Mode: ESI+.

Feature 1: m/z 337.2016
59.0494 ... 0.07 C3H7O+
97.0288 ... 0.23 C5H5O2+
107.0859 ... 0.06 C8H11+
109.0651 ... 0.06 C7H9O+
121.1014 ... 0.06
123.0806 ... 0.09
129.0545 ... 0.06 C6H9O3+
151.0754 ... 0.26 C9H11O2+
161.0961 ... 0.06 C11H13O+
189.1272 ... 0.09 C13H17O+
207.1380 ... 0.11 C13H19O2+
217.1223 ... 0.06 C14H17O2+
235.1331 ... 0.61 C14H19O3+
301.1798 ... 0.06 C19H25O3+
305.1751 ... 0.08 C18H25O4+
319.1541 ... 0.08
319.1909 ... 0.10 C19H27O4+
337.2012 ... 1.00 precursor
What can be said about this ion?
The ion is C19H29O5+. tR 6.5 min.

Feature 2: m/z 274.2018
81.0700 ... 0.13 C6H9+
85.0649 ... 0.11 C5H9O+
95.0858 ... 0.20 C7H11+
99.0808 ... 0.24 C6H11O+
101.0601 ... 0.12 C5H9O2+
113.0599 ... 0.12 C6H9O2+
121.1013 ... 0.45
123.0807 ... 0.11
139.1117 ... 0.17 C9H15O+
161.1324 ... 0.18 C12H17+
175.1479 ... 0.13 C13H19+
193.1586 ... 0.25 C13H21O+
211.1693 ... 0.44 C13H23O2+
221.1538 ... 0.19 C14H21O2+
225.1486 ... 0.11 C13H21O3+
239.1290 ... 0.10
239.1644 ... 1.00 C14H23O3+
257.1751 ... 0.19 C14H25O4+
What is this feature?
The ion is C14H28NO4+. tR 6.5 min.

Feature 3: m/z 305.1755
81.0699 ... 0.12 C6H9+
95.0857 ... 0.13 C7H11+
107.0858 ... 0.12 C8H11+
109.0651 ... 0.14 C7H9O+
111.0443 ... 0.13 C6H7O2+
121.1013 ... 0.12
151.0755 ... 0.14 C9H11O2+
159.1167 ... 0.12 C12H15+
227.1435 ... 0.13 C16H19O+
241.1590 ... 0.12 C17H21O+
245.1537 ... 0.19 C16H21O2+
252.1679 ... 0.13
259.1691 ... 0.23 C17H23O2+
269.1535 ... 0.12 C18H21O2+
270.1783 ... 0.42
287.1287 ... 0.14
287.1646 ... 0.43 C18H23O3+
305.1753 ... 1.00 precursor
What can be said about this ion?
The ion is C18H25O4+. tR 6.6 min.
Ranked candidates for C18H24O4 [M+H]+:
- C=C1CCC(C2CC(=O)OC2=O)C(=O)CCC2C1CC2(C)C: 0.10
- not listed: 0.90

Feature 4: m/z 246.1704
91.0544 ... 0.04
109.1014 ... 0.06 C8H13+
133.1010 ... 0.30 C10H13+
151.1117 ... 0.20 C10H15O+
161.0960 ... 0.07 C11H13O+
179.1064 ... 0.15 C11H15O2+
197.1167 ... 0.08 C11H17O3+
211.1328 ... 0.06 C12H19O3+
215.1278 ... 1.00 C11H19O4+
229.1435 ... 0.19 C12H21O4+
Which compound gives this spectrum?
The ion is C12H24NO4+. tR 6.6 min.

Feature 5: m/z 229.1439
67.0542 ... 0.05 C5H7+
81.0699 ... 0.04
91.0543 ... 0.10 C7H7+
93.0701 ... 0.04
105.0701 ... 0.05 C8H9+
107.0857 ... 0.07 C8H11+
109.1013 ... 0.14 C8H13+
119.0855 ... 0.04 C9H11+
123.1168 ... 0.03
133.1010 ... 0.69 C10H13+
143.0855 ... 0.04
151.1116 ... 0.40 C10H15O+
161.0959 ... 0.19 C11H13O+
169.1220 ... 0.04
179.1064 ... 0.25 C11H15O2+
197.1167 ... 0.09 C11H17O3+
211.1326 ... 0.04
215.1277 ... 1.00 C11H19O4+
Identity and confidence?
The ion is C12H21O4+. tR 6.6 min.

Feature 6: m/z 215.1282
67.0542 ... 0.07 C5H7+
81.0699 ... 0.05 C6H9+
91.0544 ... 0.13 C7H7+
93.0701 ... 0.04 C7H9+
95.0858 ... 0.03
105.0701 ... 0.07 C8H9+
107.0858 ... 0.09 C8H11+
109.1014 ... 0.21 C8H13+
119.0856 ... 0.03 C9H11+
123.1169 ... 0.04 C9H15+
133.1011 ... 0.77 C10H13+
143.0854 ... 0.04 C11H11+
151.1117 ... 0.49 C10H15O+
161.0960 ... 0.16 C11H13O+
169.1222 ... 0.03
179.1064 ... 0.10 C11H15O2+
197.1165 ... 0.07 C11H17O3+
215.1277 ... 1.00 precursor
Annotation?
The ion is C11H19O4+. tR 6.6 min.

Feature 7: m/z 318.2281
67.0542 ... 0.14 C5H7+
81.0700 ... 0.17 C6H9+
95.0857 ... 0.27 C7H11+
97.0651 ... 0.13 C6H9O+
99.0443 ... 0.14 C5H7O2+
101.0600 ... 0.13 C5H9O2+
109.1014 ... 0.18 C8H13+
113.0598 ... 0.11 C6H9O2+
121.1012 ... 0.10
135.1166 ... 0.08 C10H15+
137.0959 ... 0.10 C9H13O+
183.1740 ... 0.11 C12H23O+
201.1635 ... 0.21 C15H21+
219.1743 ... 0.19 C15H23O+
237.1849 ... 1.00 C15H25O2+
247.1693 ... 0.09 C16H23O2+
265.1798 ... 0.14 C16H25O3+
283.1902 ... 0.25 C16H27O4+
Best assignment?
The ion is C16H32NO5+. tR 6.6 min.

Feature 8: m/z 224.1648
93.0701 ... 0.02
113.9638 ... 0.02
141.9585 ... 0.02
150.0267 ... 0.02
150.0910 ... 0.02
152.1069 ... 0.02 C9H14NO+
159.9690 ... 0.02
163.0990 ... 0.02
164.1068 ... 0.12 C10H14NO+
165.0544 ... 0.02
178.1221 ... 0.03 C11H16NO+
206.1538 ... 0.48 C13H20NO+
224.1644 ... 1.00 precursor
What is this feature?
C13H22NO2+; most likely C13H21NO2 as [M+H]+. No structure assigned. tR 6.6 min.

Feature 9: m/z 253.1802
71.0492 ... 0.09 C4H7O+
81.0700 ... 0.15 C6H9+
93.0701 ... 0.09 C7H9+
95.0858 ... 0.12 C7H11+
97.0650 ... 0.08 C6H9O+
107.0858 ... 0.11 C8H11+
109.1014 ... 0.10 C8H13+
119.0856 ... 0.10 C9H11+
121.1012 ... 0.10
123.0806 ... 0.14
123.1169 ... 0.11 C9H15+
133.1010 ... 0.14 C10H13+
193.1221 ... 0.09 C12H17O2+
207.1377 ... 0.09 C13H19O2+
225.1849 ... 0.16 C14H25O2+
235.1329 ... 0.13
235.1694 ... 0.15 C15H23O2+
253.1799 ... 1.00 precursor
What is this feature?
The ion is C15H25O3+. tR 6.6 min.

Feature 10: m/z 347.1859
81.0699 ... 0.19 C6H9+
95.0857 ... 0.25 C7H11+
97.0650 ... 0.25 C6H9O+
107.0858 ... 0.22 C8H11+
109.0650 ... 0.22 C7H9O+
109.1015 ... 0.23 C8H13+
121.0285 ... 0.48 C7H5O2+
121.1012 ... 0.20
123.0804 ... 0.24
133.1013 ... 0.18 C10H13+
262.1516 ... 0.25
283.1701 ... 0.36 C19H23O2+
287.1650 ... 0.25 C18H23O3+
294.1789 ... 0.22
301.1809 ... 0.34 C19H25O3+
311.1655 ... 0.25 C20H23O3+
329.1762 ... 0.56 C20H25O4+
347.1869 ... 1.00 precursor
Which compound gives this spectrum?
The ion is C20H27O5+. tR 6.6 min.

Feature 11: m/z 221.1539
81.0700 ... 0.15 C6H9+
93.0701 ... 0.15 C7H9+
95.0857 ... 0.23 C7H11+
105.0702 ... 0.13 C8H9+
107.0857 ... 0.14 C8H11+
119.0856 ... 0.25 C9H11+
121.1012 ... 0.14
123.0805 ... 0.40
133.1011 ... 0.15 C10H13+
137.0959 ... 0.26 C9H13O+
147.1168 ... 0.11 C11H15+
161.1324 ... 0.15 C12H17+
163.1115 ... 0.09 C11H15O+
175.1479 ... 0.50 C13H19+
185.1323 ... 0.39 C14H17+
193.1584 ... 0.25 C13H21O+
203.1430 ... 0.42 C14H19O+
221.1535 ... 1.00 precursor
Best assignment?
The ion is C14H21O2+. tR 6.6 min.

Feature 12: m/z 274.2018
83.0841 ... 0.10
85.0634 ... 0.20
95.0843 ... 0.15
99.0792 ... 0.33
101.0585 ... 0.11
113.0584 ... 0.11
121.1012 ... 0.46
123.0805 ... 0.09
125.0960 ... 0.10 C8H13O+
139.1115 ... 0.15 C9H15O+
161.1324 ... 0.10 C12H17+
193.1585 ... 0.16 C13H21O+
207.1378 ... 0.09 C13H19O2+
211.1692 ... 0.10 C13H23O2+
221.1536 ... 0.51 C14H21O2+
225.1485 ... 1.00 C13H21O3+
239.1641 ... 0.34 C14H23O3+
257.1746 ... 0.32 C14H25O4+
What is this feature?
C14H28NO4+; most likely C14H24O4 as [M+NH4]+. No structure assigned. tR 6.6 min.

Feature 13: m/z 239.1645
81.0700 ... 0.07 C6H9+
85.0649 ... 0.07 C5H9O+
93.0702 ... 0.05 C7H9+
95.0858 ... 0.12 C7H11+
97.0651 ... 0.05 C6H9O+
109.1014 ... 0.06 C8H13+
119.0856 ... 0.07 C9H11+
121.1013 ... 0.05
123.0805 ... 0.17
137.0959 ... 0.07 C9H13O+
175.1480 ... 0.13 C13H19+
179.1066 ... 0.07 C11H15O2+
185.1323 ... 0.08 C14H17+
193.1584 ... 0.12 C13H21O+
198.1850 ... 0.08
203.1431 ... 0.13 C14H19O+
221.1537 ... 1.00 C14H21O2+
239.1641 ... 0.37 precursor
What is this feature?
The ion is C14H23O3+. tR 6.7 min.

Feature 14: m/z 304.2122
81.0700 ... 0.25 C6H9+
83.0856 ... 0.15 C6H11+
95.0858 ... 0.37 C7H11+
99.0443 ... 0.33 C5H7O2+
107.0858 ... 0.13 C8H11+
109.1014 ... 0.20 C8H13+
111.0808 ... 0.14 C7H11O+
122.0813 ... 0.14
123.1169 ... 0.14 C9H15+
125.0598 ... 0.17 C7H9O2+
173.1323 ... 0.68 C13H17+
191.1428 ... 0.82 C13H19O+
209.1535 ... 0.29 C13H21O2+
219.1382 ... 0.16 C14H19O2+
223.1694 ... 1.00 C14H23O2+
237.1488 ... 0.24 C14H21O3+
251.1643 ... 0.23 C15H23O3+
269.1750 ... 0.57 C15H25O4+
Which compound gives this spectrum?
The ion is C15H30NO5+. tR 6.7 min.

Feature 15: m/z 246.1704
91.0545 ... 0.04
107.0858 ... 0.04
109.0651 ... 0.06 C7H9O+
109.1014 ... 0.09 C8H13+
119.0858 ... 0.03
133.1011 ... 0.32 C10H13+
137.0961 ... 0.04
151.1118 ... 0.30 C10H15O+
161.0961 ... 0.09 C11H13O+
169.0859 ... 0.06 C9H13O3+
169.1223 ... 0.05 C10H17O2+
179.1065 ... 0.21 C11H15O2+
183.1377 ... 0.05 C11H19O2+
193.1223 ... 0.05 C12H17O2+
197.1169 ... 0.10 C11H17O3+
211.1329 ... 0.22 C12H19O3+
215.1280 ... 1.00 C11H19O4+
229.1436 ... 0.24 C12H21O4+
Identity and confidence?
The ion is C12H24NO4+. tR 6.7 min.

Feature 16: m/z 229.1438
67.0543 ... 0.09 C5H7+
81.0700 ... 0.10 C6H9+
83.0856 ... 0.07 C6H11+
91.0544 ... 0.10 C7H7+
95.0858 ... 0.13 C7H11+
96.0891 ... 0.05
105.0701 ... 0.05 C8H9+
107.0858 ... 0.08 C8H11+
109.1014 ... 0.22 C8H13+
119.0857 ... 0.07 C9H11+
133.1011 ... 0.69 C10H13+
151.1118 ... 0.45 C10H15O+
161.0961 ... 0.18 C11H13O+
176.1514 ... 0.07
179.1065 ... 0.28 C11H15O2+
197.1168 ... 0.09 C11H17O3+
211.1321 ... 0.08
215.1279 ... 1.00 C11H19O4+
What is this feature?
The ion is C12H21O4+. Co-elutes with scan 15, which gives this ion as a fragment: possibly formed in the source. tR 6.7 min.

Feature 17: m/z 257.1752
81.0700 ... 0.06 C6H9+
83.0856 ... 0.05 C6H11+
95.0857 ... 0.09 C7H11+
109.1015 ... 0.05 C8H13+
119.0856 ... 0.08 C9H11+
123.0804 ... 0.10
133.1011 ... 0.05 C10H13+
137.0959 ... 0.06 C9H13O+
147.1168 ... 0.07 C11H15+
161.1324 ... 0.05 C12H17+
175.1479 ... 0.21 C13H19+
185.1323 ... 0.10 C14H17+
193.1584 ... 0.17 C13H21O+
203.1430 ... 0.12 C14H19O+
221.1537 ... 1.00 C14H21O2+
225.1485 ... 0.07 C13H21O3+
239.1642 ... 0.32 C14H23O3+
257.1747 ... 0.20 precursor
Which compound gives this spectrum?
The ion is C14H25O4+. Likely class: Fatty Acyls. tR 6.7 min.

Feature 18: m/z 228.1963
55.0545 ... 0.17 C4H7+
67.0542 ... 0.27 C5H7+
69.0699 ... 0.19 C5H9+
81.0700 ... 0.40 C6H9+
83.0856 ... 0.46 C6H11+
93.0701 ... 0.11 C7H9+
95.0857 ... 1.00 C7H11+
97.1014 ... 0.32 C7H13+
109.1014 ... 0.65 C8H13+
111.0807 ... 0.11 C7H11O+
119.0856 ... 0.14 C9H11+
133.1010 ... 0.17 C10H13+
147.1168 ... 0.11 C11H15+
151.1481 ... 0.12 C11H19+
175.1479 ... 0.68 C13H19+
193.1584 ... 0.38 C13H21O+
211.1691 ... 0.15 C13H23O2+
228.1960 ... 0.21 precursor
Best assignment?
The ion is C13H26NO2+. tR 6.7 min.

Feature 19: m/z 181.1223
81.0700 ... 0.03 C6H9+
85.0285 ... 0.02 C4H5O2+
93.0701 ... 0.04 C7H9+
95.0857 ... 0.06 C7H11+
107.0858 ... 0.08 C8H11+
116.9721 ... 0.07
121.0649 ... 0.02 C8H9O+
121.1013 ... 0.12
123.0805 ... 0.20
123.1167 ... 0.02 C9H15+
125.0597 ... 0.03 C7H9O2+
135.0805 ... 0.02 C9H11O+
135.1167 ... 0.16 C10H15+
139.0752 ... 0.05 C8H11O2+
139.9878 ... 0.03
145.1011 ... 0.03 C11H13+
163.1116 ... 0.14 C11H15O+
181.1221 ... 1.00 precursor
Annotation?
The ion is C11H17O2+. tR 6.7 min.

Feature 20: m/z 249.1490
57.0337 ... 0.09 C3H5O+
57.0701 ... 0.14 C4H9+
59.0493 ... 1.00 C3H7O+
95.0858 ... 0.04 C7H11+
107.0857 ... 0.04 C8H11+
117.0912 ... 0.08 C6H13O2+
119.0856 ... 0.06 C9H11+
121.1012 ... 0.05
123.0806 ... 0.05
147.1168 ... 0.04 C11H15+
161.0960 ... 0.05 C11H13O+
185.1324 ... 0.05 C14H17+
189.0910 ... 0.05 C12H13O2+
189.1271 ... 0.12 C13H17O+
203.1430 ... 0.09 C14H19O+
207.1379 ... 0.07 C13H19O2+
231.1380 ... 0.14 C15H19O2+
249.1484 ... 0.36 precursor
Best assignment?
The ion is C15H21O3+. tR 6.7 min.

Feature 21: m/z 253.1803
57.0337 ... 0.12 C3H5O+
81.0700 ... 0.13 C6H9+
95.0858 ... 0.13 C7H11+
97.0651 ... 0.08 C6H9O+
107.0858 ... 0.11 C8H11+
109.1015 ... 0.09 C8H13+
119.0856 ... 0.09 C9H11+
121.1013 ... 0.09
123.0805 ... 0.15
123.1169 ... 0.10 C9H15+
133.1011 ... 0.11 C10H13+
151.0753 ... 0.13 C9H11O2+
193.1221 ... 0.10 C12H17O2+
211.1691 ... 0.08 C13H23O2+
225.1848 ... 0.14 C14H25O2+
235.1331 ... 0.10
235.1693 ... 0.29 C15H23O2+
253.1799 ... 1.00 precursor
Identity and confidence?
C15H25O3+; most likely C15H24O3 as [M+H]+. No structure assigned. tR 6.7 min.
Ranked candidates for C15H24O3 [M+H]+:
- 9-(3,5-dimethylfuran-2-yl)-nonanoic acid, Cc1cc(C)c(CCCCCCCCC(=O)O)o1: 0.08
- 3-Methyl-5-propyl-2-furanheptanoic acid, CCCc1cc(C)c(CCCCCCC(=O)O)o1: 0.04
- not listed: 0.88

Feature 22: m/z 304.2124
56.0497 ... 0.19
57.0701 ... 0.48 C4H9+
58.0653 ... 0.20
71.0855 ... 0.40 C5H11+
74.0601 ... 0.35
81.0700 ... 0.21 C6H9+
85.0649 ... 0.15 C5H9O+
85.1013 ... 0.25 C6H13+
95.0858 ... 0.31 C7H11+
109.1014 ... 0.15 C8H13+
122.0812 ... 0.91
173.1323 ... 0.84 C13H17+
191.1428 ... 0.80 C13H19O+
209.1536 ... 0.42 C13H21O2+
219.1382 ... 0.16 C14H19O2+
223.1694 ... 1.00 C14H23O2+
237.1487 ... 0.30 C14H21O3+
269.1749 ... 0.34 C15H25O4+
Annotation?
The ion is C15H30NO5+. tR 6.7 min.

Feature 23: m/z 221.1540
81.0700 ... 0.17 C6H9+
93.0701 ... 0.18 C7H9+
95.0857 ... 0.22 C7H11+
107.0858 ... 0.16 C8H11+
119.0856 ... 0.28 C9H11+
121.1013 ... 0.20
123.0805 ... 0.39
133.1010 ... 0.21 C10H13+
137.0959 ... 0.23 C9H13O+
161.0960 ... 0.18 C11H13O+
161.1324 ... 0.20 C12H17+
163.1117 ... 0.17 C11H15O+
175.1480 ... 0.46 C13H19+
179.1065 ... 0.15 C11H15O2+
185.1323 ... 0.29 C14H17+
193.1585 ... 0.25 C13H21O+
203.1430 ... 0.37 C14H19O+
221.1534 ... 1.00 precursor
Identity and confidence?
The ion is C14H21O2+. tR 6.8 min.

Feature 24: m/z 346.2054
61.0108 ... 0.11 C2H5S+
69.0699 ... 0.06 C5H9+
93.0702 ... 0.06 C7H9+
97.0651 ... 0.06 C6H9O+
110.0603 ... 0.24 C6H8NO+
123.0804 ... 0.06
128.0706 ... 0.18 C6H10NO2+
135.1167 ... 0.07 C10H15+
158.0634 ... 0.29 C7H12NOS+
159.0473 ... 0.08 C7H11O2S+
176.0739 ... 1.00 C7H14NO2S+
194.0843 ... 0.69 C7H16NO3S+
227.2200 ... 0.06
251.1642 ... 0.10 C15H23O3+
279.1592 ... 0.15
298.2015 ... 0.35 C16H28NO4+
328.1944 ... 0.21 C17H30NO3S+
346.2049 ... 0.71 precursor
Best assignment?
Best ion formula, uncertain: C17H32NO4S+. tR 6.8 min.

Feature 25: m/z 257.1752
81.0700 ... 0.08 C6H9+
91.0544 ... 0.08 C7H7+
95.0858 ... 0.10 C7H11+
109.1014 ... 0.06 C8H13+
119.0856 ... 0.07 C9H11+
121.1013 ... 0.06
123.0805 ... 0.10
133.1012 ... 0.07 C10H13+
137.0959 ... 0.06 C9H13O+
147.1169 ... 0.11 C11H15+
175.1480 ... 0.22 C13H19+
185.1323 ... 0.10 C14H17+
193.1221 ... 0.09 C12H17O2+
193.1585 ... 0.19 C13H21O+
203.1431 ... 0.14 C14H19O+
221.1537 ... 1.00 C14H21O2+
239.1642 ... 0.28 C14H23O3+
257.1747 ... 0.21 precursor
Identity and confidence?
The ion is C14H25O4+. Likely class: Fatty Acyls. tR 6.8 min.

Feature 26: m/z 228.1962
55.0545 ... 0.16 C4H7+
67.0543 ... 0.25 C5H7+
69.0699 ... 0.19 C5H9+
81.0700 ... 0.40 C6H9+
83.0856 ... 0.44 C6H11+
93.0701 ... 0.11 C7H9+
95.0858 ... 1.00 C7H11+
97.1015 ... 0.30 C7H13+
109.1014 ... 0.64 C8H13+
111.0806 ... 0.12 C7H11O+
119.0856 ... 0.14 C9H11+
133.1011 ... 0.17 C10H13+
147.1168 ... 0.10 C11H15+
151.1481 ... 0.13 C11H19+
175.1480 ... 0.69 C13H19+
193.1585 ... 0.37 C13H21O+
211.1691 ... 0.15 C13H23O2+
228.1960 ... 0.22 precursor
Which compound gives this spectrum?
The ion is C13H26NO2+. Likely class: Fatty Acyls. tR 6.8 min.

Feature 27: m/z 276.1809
83.0855 ... 0.04 C6H11+
95.0857 ... 0.07 C7H11+
97.0650 ... 0.04
107.0859 ... 0.06 C8H11+
109.1014 ... 0.04 C8H13+
111.0442 ... 0.05 C6H7O2+
121.1012 ... 0.11
123.1167 ... 0.05 C9H15+
131.0853 ... 0.07 C10H11+
139.1116 ... 0.11 C9H15O+
149.0961 ... 0.18 C10H13O+
167.1065 ... 1.00 C10H15O2+
177.0910 ... 0.08 C11H13O2+
181.1220 ... 0.09 C11H17O2+
195.1013 ... 0.64 C11H15O3+
209.1170 ... 0.04 C12H17O3+
213.1120 ... 0.47 C11H17O4+
227.1279 ... 0.65 C12H19O4+
What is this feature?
The ion is C13H26NO5+. tR 6.8 min.

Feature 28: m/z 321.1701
95.0856 ... 0.32 C7H11+
97.0651 ... 0.21 C6H9O+
107.0858 ... 0.33 C8H11+
109.0649 ... 0.25 C7H9O+
109.1013 ... 0.23 C8H13+
119.0856 ... 0.24 C9H11+
121.1013 ... 0.26
123.0804 ... 0.34
129.0910 ... 0.38 C7H13O2+
133.1010 ... 0.22 C10H13+
243.1376 ... 0.24 C16H19O2+
257.1538 ... 0.30 C17H21O2+
261.1480 ... 0.35 C16H21O3+
275.1642 ... 0.29 C17H23O3+
285.1488 ... 0.21 C18H21O3+
303.1592 ... 0.64 C18H23O4+
303.1955 ... 0.40
321.1694 ... 1.00 precursor
What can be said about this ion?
The ion is C18H25O5+. tR 6.9 min.

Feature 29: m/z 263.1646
107.0858 ... 0.14 C8H11+
109.0648 ... 0.12 C7H9O+
119.0855 ... 0.12 C9H11+
121.1012 ... 0.20
123.0804 ... 0.28
137.0959 ... 0.19 C9H13O+
157.1013 ... 0.12 C12H13+
159.1167 ... 0.11 C12H15+
161.0960 ... 0.13 C11H13O+
203.1063 ... 0.21 C13H15O2+
203.1429 ... 0.15 C14H19O+
205.1222 ... 0.12 C13H17O2+
217.1232 ... 0.14 C14H17O2+
217.1585 ... 0.20 C15H21O+
227.1431 ... 0.13 C16H19O+
245.1171 ... 0.17
245.1539 ... 0.47 C16H21O2+
263.1643 ... 1.00 precursor
What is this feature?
The ion is C16H23O3+. tR 6.9 min.

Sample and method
Source given for the study: environmental samples
Instrument: Q Exactive
Study design: An inter-laboratory comparison of LC-MS/MS analysis of a surface dissolved organic matter (DOM) sample from a pier seawater collection, extracted by solid phase extraction. The runs compare different sample amounts or elution preparations of the same DOM extract.
Sample: extract: solid phase extraction (PPL); material: surface seawater dissolved organic matter; method: positive mode, MS2 DDA, Q Exactive; setting: pier surface seawater
Study: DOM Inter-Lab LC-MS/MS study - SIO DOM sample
